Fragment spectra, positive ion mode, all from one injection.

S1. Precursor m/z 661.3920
# abundant [above 25% of base peak]
70.0654 [C4H8N+] / 86.0965 [C5H12N+] / 120.0807 [C8H10N+] / 215.1392 [C10H19N2O3+] / 233.1648 [C14H21N2O+] / 261.1594 [C15H21N2O2+] / 302.1702 [C13H24N3O5+]
# less abundant [5-25%]
72.0811 [C4H10N+] / 157.0972 [C7H13N2O2+] / 185.0920 [C8H13N2O3+] / 187.1076 [C8H15N2O3+] / 216.1425 / 234.1684 / 360.2280 [C20H30N3O3+] / 447.2599 [C23H35N4O5+]
# low abundance [below 5%]
121.0841 / 262.1626 / 303.1728
Interpretation: Likely formula C33H52N6O8 ([M+H]+, ion C33H53N6O8+). Likely class: Polypeptides. Observed at 2.8 min.
Candidates for C33H52N6O8 [M+H]+, with the chance of each: CC(C)CC(NC(=O)C(N)Cc1ccccc1)C(=O)NC(C(=O)NC(CO)C(=O)N1CCCC1C(=O)NC(C(=O)O)C(C)C)C(C)C (in silico): 0.14; none of these: 0.86

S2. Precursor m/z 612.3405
# abundant [above 25% of base peak]
72.0810 [C4H10N+] / 86.0965 [C5H12N+] / 120.0807 [C8H10N+] / 136.0756 [C8H10NO+] / 215.1391 [C10H19N2O3+] / 219.1492 [C13H19N2O+] / 247.1438 [C14H19N2O2+] / 249.1595 [C14H21N2O2+] / 286.1755 [C13H24N3O4+] / 410.2072 [C23H28N3O4+]
# less abundant [5-25%]
70.0654 [C4H8N+] / 137.0791 / 187.1440 [C9H19N2O2+] / 203.1390 [C9H19N2O3+] / 220.1525 / 248.1470 / 277.1541 [C15H21N2O3+] / 365.1855 [C22H25N2O3+]
Interpretation: Likely formula C32H45N5O7 ([M+H]+, ion C32H46N5O7+). Likely class: Polypeptides. Observed at 2.8 min.

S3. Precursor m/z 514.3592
# abundant [above 25% of base peak]
70.0654 [C4H8N+] / 72.0810 [C4H10N+] / 86.0965 [C5H12N+] / 120.0807 [C8H10N+] / 157.1336 [C8H17N2O+] / 171.1492 [C9H19N2O+] / 185.1284 [C9H17N2O2+] / 199.1439 [C10H19N2O2+] / 284.1965 [C14H26N3O3+]
# less abundant [5-25%]
130.0651 [C9H8N+] / 136.0755 [C8H10NO+] / 159.0917 [C10H11N2+] / 215.1392 [C10H19N2O3+] / 229.1550 [C11H21N2O3+] / 231.1702 [C11H23N2O3+] / 239.1757 [C13H23N2O2+] / 289.1335 / 306.1588
Interpretation: Likely formula C25H47N5O6 ([M+H]+, ion C25H48N5O6+). Observed at 2.8 min.

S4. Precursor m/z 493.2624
# abundant [above 25% of base peak]
493.2628 [C22H38N4NaO7+ (precursor)]
# less abundant [5-25%]
72.0811 [C4H10N+] / 86.0965 [C5H12N+] / 120.0807 [C8H10N+] / 170.0423 [C5H9NNaO4+] / 237.1208 [C10H18N2NaO3+] / 265.1146 / 283.1257 / 350.2050 [C16H29N3NaO4+ loss of C6H9NO3] / 378.1993 [C17H29N3NaO5+ loss of C5H9NO2] / 396.2103 [C17H31N3NaO6+ loss of C5H7NO] / 475.2524 [C22H36N4NaO6+ loss of H2O]
# low abundance [below 5%]
70.0655 [C4H8N+] / 136.0754 [C8H10NO+] / 138.0524 [C5H9NNaO2+] / 264.1314 [C11H19N3NaO3+] / 351.2075 / 397.2130
Interpretation: Likely formula C22H38N4O7 ([M+Na]+, ion C22H38N4NaO7+). Observed at 2.8 min.

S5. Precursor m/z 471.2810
# abundant [above 25% of base peak]
86.0965 [C5H12N+]
# less abundant [5-25%]
87.0997 / 116.0705 [C5H10NO2+] / 225.1233 [C11H17N2O3+] / 243.1337 [C11H19N2O4+]
# low abundance [below 5%]
69.0702 / 70.0654 / 110.0713 / 120.0807 / 226.1267 / 229.1544 / 244.1369 / 328.2225 / 356.2175
Interpretation: Likely formula C22H38N4O7 ([M+H]+, ion C22H39N4O7+). Observed at 2.8 min.

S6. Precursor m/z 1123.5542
# abundant [above 25% of base peak]
85.0285 [C4H5O2+] / 91.0389 [C3H7O3+] / 95.0855 [C7H11+] / 97.0284 [C5H5O2+] / 109.1011 [C8H13+] / 127.0388 [C6H7O3+] / 133.1011 [C10H13+] / 141.0181 [C6H5O4+] / 145.0494 [C6H9O4+] / 147.1167 [C11H15+] / 149.1325 [C11H17+] / 161.1324 [C12H17+] / 163.0598 [C6H11O5+] / 177.1638 [C13H21+] / 189.1637 [C14H21+] / 425.3414 / 437.3412 [C30H45O2+] / 455.3513 [C30H47O3+]
Interpretation: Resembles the [M+H]+ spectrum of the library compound (CC1(C)CC2C3=CCC4C5(C)CCC(OC6OC(C(=O)O)C(O)C(O)C6OC6OC(CO)C(O)C(O)C6O)C(C)(CO)C5CCC4(C)C3(C)CCC2(C)C(OC2OCC(O)C(OC3OC(CO)C(O)C(O)C3O)C2O)C1O, m/z 1107.5582); the precursor differs by +O. So [M+H]+ of C53H86O25. Treat the relationship as a lead only. Observed at 2.8 min.

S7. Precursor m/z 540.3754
# abundant [above 25% of base peak]
70.0654 [C4H8N+] / 185.1648 [C10H21N2O+] / 213.1597 [C11H21N2O2+] / 229.1546 [C11H21N2O3+]
# less abundant [5-25%]
72.0810 [C4H10N+] / 86.0965 [C5H12N+] / 120.0807 [C8H10N+] / 230.1581 / 328.2227 [C16H30N3O4+]
# low abundance [below 5%]
84.0808 / 110.0714 / 136.0755 [C8H10NO+] / 183.1492 / 186.1680 / 197.1288 / 214.1630 / 215.1395 / 312.2269
Interpretation: Likely formula C27H49N5O6 ([M+H]+, ion C27H50N5O6+). Observed at 2.8 min.

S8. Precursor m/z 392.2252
# abundant [above 25% of base peak]
86.0965 / 120.0807 / 135.1167 [C10H15+] / 233.1648
# less abundant [5-25%]
70.0655 / 72.0811 / 83.0493 [C5H7O+] / 85.0285 [C4H5O2+] / 93.0698 [C7H9+] / 121.0841 / 125.0597 [C7H9O2+] / 149.0234 [C8H5O3+] / 177.1274 [C12H17O+] / 195.1379 [C12H19O2+ loss of C6H15NO6] / 230.1537 [C15H20NO+ loss of C3H14O7] / 234.1683 / 261.1594 / 375.2632
Interpretation: The ion is C18H34NO8+. Observed at 2.8 min.

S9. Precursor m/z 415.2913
# abundant [above 25% of base peak]
86.0965 [C5H12N+] / 181.0495 [C9H9O4+]
# less abundant [5-25%]
70.0654 [C4H8N+] / 87.0998 / 143.1179 [C7H15N2O+] / 171.1129 [C8H15N2O2+] / 245.1859 [C12H25N2O3+ loss of C8H14N2O2] / 284.1964 [C14H26N3O3+ loss of C6H13NO2]
# low abundance [below 5%]
72.0811 / 85.0284 / 116.0705 / 120.0807 / 132.1020 / 144.1214 / 182.0529 / 199.1805 / 239.1752 / 246.1892
Interpretation: Likely formula C20H38N4O5 ([M+H]+, ion C20H39N4O5+). Observed at 2.8 min.

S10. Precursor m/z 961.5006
# abundant [above 25% of base peak]
85.0286 [C4H5O2+] / 95.0855 [C7H11+] / 97.0285 [C5H5O2+] / 107.0856 [C8H11+] / 109.1012 [C8H13+] / 121.1012 [C9H13+] / 133.1011 [C10H13+] / 141.0182 [C6H5O4+] / 149.1326 [C11H17+] / 161.1326 [C12H17+] / 177.1637 [C13H21+] / 189.1637 [C14H21+] / 201.1636 [C15H21+] / 203.1794 [C15H23+] / 419.3304 [C30H43O+] / 425.3412 [C29H45O2+] / 437.3415 [C30H45O2+] / 455.3524 [C30H47O3+]
Interpretation: The ion is C47H77O20+. Observed at 2.9 min.

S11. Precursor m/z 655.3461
# abundant [above 25% of base peak]
86.0965 [C5H12N+] / 120.0807 [C8H10N+] / 165.1024 [C9H13N2O+] / 175.0390 [C10H7O3+] / 187.1441 [C9H19N2O2+] / 207.0652 [C11H11O4+] / 215.1391 [C10H19N2O3+] / 276.1338 [C14H18N3O3+]
# less abundant [5-25%]
70.0655 [C4H8N+] / 72.0810 [C4H10N+] / 84.0445 [C4H6NO+] / 119.0494 [C8H7O+] / 121.0843 / 147.0439 [C9H7O2+] / 181.0493 [C9H9O4+] / 259.1075 [C14H15N2O3+] / 359.1713 / 377.1821 [C18H25N4O5+]
Interpretation: Likely formula C33H46N6O8 ([M+H]+, ion C33H47N6O8+). Observed at 3.0 min.

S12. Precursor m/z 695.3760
# abundant [above 25% of base peak]
70.0654 [C4H8N+] / 217.1339 [C13H17N2O+] / 245.1283 [C14H17N2O2+] / 344.1970 [C19H26N3O3+]
# less abundant [5-25%]
72.0810 [C4H10N+] / 120.0807 [C8H10N+] / 136.0756 [C8H10NO+] / 207.1129 [C11H15N2O2+] / 217.1542 [C10H21N2O3+] / 218.1372 / 219.1493 [C13H19N2O+] / 235.1076 [C12H15N2O3+] / 246.1316 / 247.1438 [C14H19N2O2+] / 332.1602 [C17H22N3O4+] / 345.2000 / 461.2756 [C24H37N4O5+] / 462.2791
Interpretation: Likely formula C36H50N6O8 ([M+H]+, ion C36H51N6O8+). Likely class: Polypeptides. Observed at 3.0 min.
Candidates for C36H50N6O8 [M+H]+, with the chance of each: CC(NC(=O)C(N)Cc1ccc(O)cc1)C(=O)N1CCCC1C(=O)NC(Cc1ccccc1)C(=O)NC(C(=O)NC(C(=O)O)C(C)C)C(C)C (in silico): 0.23; none of these: 0.77

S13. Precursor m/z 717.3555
# abundant [above 25% of base peak]
70.0655 [C4H8N+] / 86.0966 [C5H12N+] / 89.0598 / 120.0806 [C8H10N+] / 372.1531 / 519.2212 / 618.2909 / 717.3578 [C36H50N6NaO8+ (precursor)]
# less abundant [5-25%]
72.0811 [C4H10N+] / 87.0442 [C4H7O2+] / 133.0858 / 136.0758 [C8H10NO+] / 275.0992 / 285.1203 / 473.2164 / 520.2242 / 572.2834 / 619.2922
Interpretation: Likely formula C36H50N6O8 ([M+Na]+, ion C36H50N6NaO8+). This ion alone may not settle the call. Observed at 3.0 min.

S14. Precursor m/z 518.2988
# abundant [above 25% of base peak]
86.0966 [C5H12N+] / 159.0918 [C10H11N2+] / 301.1540 [C17H21N2O3+]
# less abundant [5-25%]
130.0651 [C9H8N+] / 132.0808 [C9H10N+] / 144.0808 [C10H10N+] / 160.0954 / 187.0867 [C11H11N2O+] / 246.1237 [C13H16N3O2+] / 274.1182 [C14H16N3O3+] / 318.1810 [C17H24N3O3+] / 369.1922 [C20H25N4O3+ loss of C6H15NO3]
# low abundance [below 5%]
115.0501 / 120.0808 / 136.0758 / 170.0599 [C11H8NO+] / 302.1573 / 319.1846
Interpretation: Likely formula C26H39N5O6 ([M+H]+, ion C26H40N5O6+). Likely class: Polypeptides. Observed at 3.0 min.

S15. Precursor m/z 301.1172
# abundant [above 25% of base peak]
241.0972 [C14H13N2O2+ loss of C2H4O2] / 255.1126 [C15H15N2O2+ loss of CH2O2] / 283.1072 [C16H15N2O3+ loss of H2O]
# less abundant [5-25%]
55.0184 [C3H3O+] / 213.1018 [C13H13N2O+ loss of C3H4O3] / 226.0739 [C13H10N2O2+•] / 227.0806 [C13H11N2O2+ loss of C3H6O2] / 227.1177 [C14H15N2O+ loss of C2H2O3] / 229.0973 [C13H13N2O2+ loss of C3H4O2] / 240.0892 [C14H12N2O2+•] / 242.1005 / 256.1200 / 283.0618 / 284.1118 / 301.1174 [C16H17N2O4+ (precursor)]
# low abundance [below 5%]
84.0809 / 86.0966 / 256.0961 [C15H14NO3+ loss of CH3NO]
Interpretation: Likely formula C16H16N2O4 ([M+H]+, ion C16H17N2O4+). Observed at 3.0 min.
Candidates for C16H16N2O4 [M+H]+, with the chance of each: C=CC1=C(C)C(=CC2=NC(=O)C(CCC(=O)O)=C2C)NC1=O: 0.16; none of these: 0.84

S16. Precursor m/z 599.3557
# abundant [above 25% of base peak]
70.0655 [C4H8N+] / 229.1547 [C11H21N2O3+]
# less abundant [5-25%]
72.0811 [C4H10N+] / 86.0965 [C5H12N+] / 110.0713 [C5H8N3+] / 120.0808 [C8H10N+] / 130.0651 [C9H8N+] / 141.1022 [C7H13N2O+] / 159.0916 [C10H11N2+] / 169.0974 [C8H13N2O2+] / 187.0872 [C11H11N2O+] / 200.1434 [C14H18N+] / 230.1584 / 255.1491 [C16H19N2O+] / 272.1753 [C16H22N3O+] / 300.1960 [C19H26NO2+] / 371.2087 [C20H27N4O3+]
# low abundance [below 5%]
136.0756 [C8H10NO+]
Interpretation: Likely formula C31H46N6O6 ([M+H]+, ion C31H47N6O6+). Likely class: Polypeptides. Observed at 3.0 min.

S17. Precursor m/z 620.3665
# abundant [above 25% of base peak]
70.0655 [C4H8N+] / 86.0965 [C5H12N+] / 120.0807 [C8H10N+] / 233.1648 [C14H21N2O+] / 261.1594 [C15H21N2O2+] / 390.2024 [C20H28N3O5+]
# less abundant [5-25%]
72.0811 [C4H10N+] / 84.0445 [C4H6NO+] / 102.0548 [C4H8NO2+] / 118.0862 [C5H12NO2+] / 121.0841 / 197.1285 [C10H17N2O2+] / 215.1392 [C10H19N2O3+] / 231.1705 [C11H23N2O3+] / 234.1682 / 243.1337 [C11H19N2O4+] / 262.1631 / 391.2051
Interpretation: Likely formula C31H49N5O8 ([M+H]+, ion C31H50N5O8+). Observed at 3.0 min.
Candidates for C31H49N5O8 [M+H]+, with the chance of each: CCC(C)C(NC(=O)C(N)Cc1ccccc1)C(=O)NC(CCC(=O)O)C(=O)NC(C(=O)NC(C(=O)O)C(C)C)C(C)CC (in silico): 0.11; CC(C)CC(NC(=O)C(N)Cc1ccccc1)C(=O)NC(CCC(=O)O)C(=O)NC(CC(C)C)C(=O)NC(C(=O)O)C(C)C (in silico): 0.03; CCC(C)C(NC(=O)C(CCC(=O)O)NC(=O)C(CC(C)C)NC(=O)C(N)Cc1ccccc1)C(=O)NC(C(=O)O)C(C)C (in silico): 0.03; none of these: 0.83

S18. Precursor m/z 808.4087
# abundant [above 25% of base peak]
72.0811 [C4H10N+] / 86.0965 [C5H12N+] / 120.0807 [C8H10N+] / 187.1076 [C8H15N2O3+] / 201.1232 [C9H17N2O3+] / 229.1182 [C10H17N2O4+] / 344.1451
# less abundant [5-25%]
183.1128 [C9H15N2O2+] / 202.1268 / 215.1026 [C9H15N2O4+] / 219.1510 / 233.1648 [C14H21N2O+] / 247.1440 [C14H19N2O2+] / 261.1595 [C15H21N2O2+] / 345.1482 / 415.2189 / 443.2135 / 590.2816
Interpretation: Likely formula C37H57N7O13 ([M+H]+, ion C37H58N7O13+). Likely class: Polypeptides. Observed at 3.0 min.

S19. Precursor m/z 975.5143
# abundant [above 25% of base peak]
85.0285 [C4H5O2+] / 91.0390 [C3H7O3+] / 95.0855 [C7H11+] / 97.0284 [C5H5O2+] / 109.1012 [C8H13+] / 127.0389 [C6H7O3+] / 135.1167 [C10H15+] / 141.0181 [C6H5O4+] / 145.0495 [C6H9O4+] / 149.1325 [C11H17+] / 163.0601 [C6H11O5+] / 189.1637 [C14H21+] / 201.1636 [C15H21+] / 203.1795 [C15H23+] / 219.1744 [C15H23O+] / 421.3463 [C30H45O+] / 439.3569 [C30H47O2+] / 457.3675 [C30H49O3+]
Interpretation: The ion is C48H79O20+. Observed at 3.0 min.

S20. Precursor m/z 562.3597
# abundant [above 25% of base peak]
86.0965 [C5H12N+] / 120.0807 [C8H10N+] / 185.1648 [C10H21N2O+] / 233.1648 [C14H21N2O+] / 261.1595 [C15H21N2O2+] / 374.2437 [C21H32N3O3+ loss of C8H16N2O3]
# less abundant [5-25%]
70.0654 [C4H8N+] / 72.0810 [C4H10N+] / 189.1233 [C8H17N2O3+] / 213.1597 [C11H21N2O2+] / 234.1683 / 262.1628 / 375.2462
# low abundance [below 5%]
87.0997 / 121.0839 / 302.2053 / 360.2276 / 445.3166
Interpretation: Likely formula C29H47N5O6 ([M+H]+, ion C29H48N5O6+). Observed at 3.0 min.

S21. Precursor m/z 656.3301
# abundant [above 25% of base peak]
86.0965 [C5H12N+] / 120.0807 [C8H10N+] / 187.1439 [C9H19N2O2+] / 215.1392 [C10H19N2O3+] / 249.1232 [C13H17N2O3+] / 277.1179 [C14H17N2O4+] / 360.1551 [C18H22N3O5+]
# less abundant [5-25%]
70.0654 [C4H8N+] / 72.0811 [C4H10N+] / 74.0605 [C3H8NO+] / 102.0550 [C4H8NO2+] / 110.0711 [C5H8N3+] / 121.0839 / 136.0757 [C8H10NO+] / 166.0866 [C9H12NO2+] / 213.0880 [C9H13N2O4+] / 279.1706 [C15H23N2O3+] / 378.1655 [C18H24N3O6+]
Interpretation: Likely formula C33H45N5O9 ([M+H]+, ion C33H46N5O9+). Likely class: Carboxylic acids and derivatives. Observed at 3.0 min.
Candidates for C33H45N5O9 [M+H]+, with the chance of each: CCC(C)C(NC(=O)C(NC(=O)C(CCC(=O)O)NC(=O)C(N)Cc1ccccc1)C(C)O)C(=O)NC(Cc1ccccc1)C(=O)O (in silico): 0.07; CC(C)CC(NC(=O)C(NC(=O)C(CCC(=O)O)NC(=O)C(N)Cc1ccccc1)C(C)O)C(=O)NC(Cc1ccccc1)C(=O)O (in silico): 0.06; none of these: 0.87

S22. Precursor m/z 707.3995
# abundant [above 25% of base peak]
86.0965 [C5H12N+] / 120.0807 [C8H10N+]
# less abundant [5-25%]
72.0810 [C4H10N+] / 201.1234 [C9H17N2O3+] / 229.1183 [C10H17N2O4+] / 233.1649 [C14H21N2O+] / 261.1595 [C15H21N2O2+] / 342.2025 [C16H28N3O5+] / 376.1870 [C19H26N3O5+] / 489.2715
# low abundance [below 5%]
69.0703 / 70.0654 [C4H8N+] / 87.0998 / 183.1130 / 234.1680 / 262.1631 / 330.1283 / 461.2770
Interpretation: Likely formula C34H54N6O10 ([M+H]+, ion C34H55N6O10+). Likely class: Carboxylic acids and derivatives. Observed at 3.1 min.

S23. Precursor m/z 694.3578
# abundant [above 25% of base peak]
70.0654 [C4H8N+] / 86.0965 [C5H12N+] / 120.0807 [C8H10N+] / 212.1029 [C9H14N3O3+] / 359.1715
# less abundant [5-25%]
121.0842 / 195.0763 [C9H11N2O3+] / 217.1335 [C13H17N2O+] / 223.1077 [C11H15N2O3+] / 233.1647 [C14H21N2O+] / 245.1283 [C14H17N2O2+] / 254.1286 [C15H16N3O+] / 261.1592 [C15H21N2O2+] / 300.1335 [C16H18N3O3+] / 341.1611 / 342.1439 [C18H20N3O4+] / 455.2285 [C24H31N4O5+] / 472.2557 [C24H34N5O5+]
Interpretation: Likely formula C35H47N7O8 ([M+H]+, ion C35H48N7O8+). Likely class: Polypeptides. Observed at 3.1 min.
Candidates for C35H47N7O8 [M+H]+, with the chance of each: CCC(C)C(NC(=O)C(Cc1ccccc1)NC(=O)C1CCCN1C(=O)C(N)CC(N)=O)C(=O)NC(Cc1ccccc1)C(=O)NCC(=O)O (in silico): 0.05; CC(C)CC(NC(=O)C(Cc1ccccc1)NC(=O)C1CCCN1C(=O)C(N)CC(N)=O)C(=O)NC(Cc1ccccc1)C(=O)NCC(=O)O (in silico): 0.05; none of these: 0.90

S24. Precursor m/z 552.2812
# abundant [above 25% of base peak]
159.0917 [C10H11N2+]
# less abundant [5-25%]
86.0965 [C5H12N+] / 120.0807 [C8H10N+] / 130.0651 [C9H8N+] / 132.0807 [C9H10N+] / 144.0807 [C10H10N+] / 160.0952 / 187.0865 [C11H11N2O+] / 246.1235 [C13H16N3O2+] / 274.1180 [C14H16N3O3+] / 301.1539 [C17H21N2O3+] / 318.1807 [C17H24N3O3+] / 403.1766 [C23H23N4O3+ loss of C6H15NO3]
# low abundance [below 5%]
170.0599 / 207.1127 [C11H15N2O2+] / 273.1587 / 302.1570 / 319.1850
Interpretation: Likely formula C29H37N5O6 ([M+H]+, ion C29H38N5O6+). Likely class: Polypeptides. Observed at 3.1 min.

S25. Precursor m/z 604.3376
# abundant [above 25% of base peak]
70.0654 [C4H8N+] / 86.0965 [C5H12N+] / 104.0529 [C4H10NS+] / 120.0807 [C8H10N+] / 159.0921 [C10H11N2+] / 201.1234 [C9H17N2O3+] / 229.1186 [C10H17N2O4+] / 229.1538 [C11H21N2O3+] / 360.1591 [C15H26N3O5S+]
# less abundant [5-25%]
56.0500 [C3H6N+] / 72.0811 [C4H10N+] / 84.0810 [C5H10N+] / 89.0598 / 217.1370 [C10H21N2OS+] / 245.1314 / 245.1856 [C12H25N2O3+] / 271.0595 / 315.1365
Interpretation: Likely formula C27H49N5O8S ([M+H]+, ion C27H50N5O8S+). Observed at 3.1 min.

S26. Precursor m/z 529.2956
# abundant [above 25% of base peak]
209.1325 / 333.2209 / 351.2322 / 476.2460 [C26H38NO5S+ loss of 2 H2O + NH3]
# less abundant [5-25%]
70.0654 [C4H8N+] / 86.0966 [C5H12N+] / 119.0856 [C9H11+] / 126.0219 [C2H8NO3S+] / 199.1483 [C15H19+] / 210.1358 / 227.1431 [C16H19O+] / 315.2107 / 334.2255 / 352.2351 / 458.2347 [C26H36NO4S+ loss of H9NO3] / 477.2493 / 494.2569 [C26H40NO6S+ loss of H2O + NH3] / 495.2598
Interpretation: Likely formula C26H41NO7S ([M+NH4]+, ion C26H45N2O7S+). Likely class: Steroids and steroid derivatives. Observed at 3.1 min.

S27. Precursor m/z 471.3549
# abundant [above 25% of base peak]
86.0965 [C5H12N+] / 199.1805 [C11H23N2O+] / 227.1756 [C12H23N2O2+]
# less abundant [5-25%]
70.0654 [C4H8N+] / 87.0998 / 245.1860 [C12H25N2O3+]
# low abundance [below 5%]
69.0702 / 84.0809 / 85.0286 / 109.1013 / 110.0713 / 122.0271 / 132.1017 / 200.1838 / 215.1398 / 228.1787 / 246.1895 / 340.2600
Interpretation: Likely formula C24H46N4O5 ([M+H]+, ion C24H47N4O5+). Observed at 3.2 min.

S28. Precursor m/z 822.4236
# abundant [above 25% of base peak]
86.0965 [C5H12N+] / 120.0808 [C8H10N+] / 201.1233 [C9H17N2O3+] / 229.1183 / 344.1453
# less abundant [5-25%]
183.1129 [C9H15N2O2+] / 202.1267 / 233.1648 [C14H21N2O+] / 261.1594 [C15H21N2O2+] / 345.1485 / 376.1865 / 429.2339 / 457.2292
# low abundance [below 5%]
88.0393 [C3H6NO2+] / 230.1218 / 326.1342 / 491.2132 / 604.2968
Interpretation: Likely formula C38H59N7O13 ([M+H]+, ion C38H60N7O13+). Likely class: Polypeptides. Observed at 3.2 min.

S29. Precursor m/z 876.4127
# abundant [above 25% of base peak]
120.0808 [C8H10N+]
# less abundant [5-25%]
86.0965 [C5H12N+] / 121.0842 / 207.1128 [C11H15N2O2+] / 233.1650 [C14H21N2O+] / 235.1077 [C12H15N2O3+] / 249.1231 [C13H17N2O3+] / 261.1594 [C15H21N2O2+] / 267.1490 [C17H19N2O+] / 277.1177 [C14H17N2O4+] / 295.1435 [C18H19N2O2+] / 346.1399 / 364.1507
# low abundance [below 5%]
102.0550 / 186.0914 / 199.0713 / 222.1279 / 382.1757
Interpretation: The ion is C44H58N7O12+. Observed at 3.2 min.

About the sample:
Source: Mus musculus
Mass spectrometer: Q Exactive
Preparation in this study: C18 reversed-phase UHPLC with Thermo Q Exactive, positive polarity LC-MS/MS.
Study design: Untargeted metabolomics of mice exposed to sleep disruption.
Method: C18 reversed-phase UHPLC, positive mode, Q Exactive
Treatment: sleep disruption (group not specified)
Strain: C57BL/6N
Data set: ONR MouseStudy
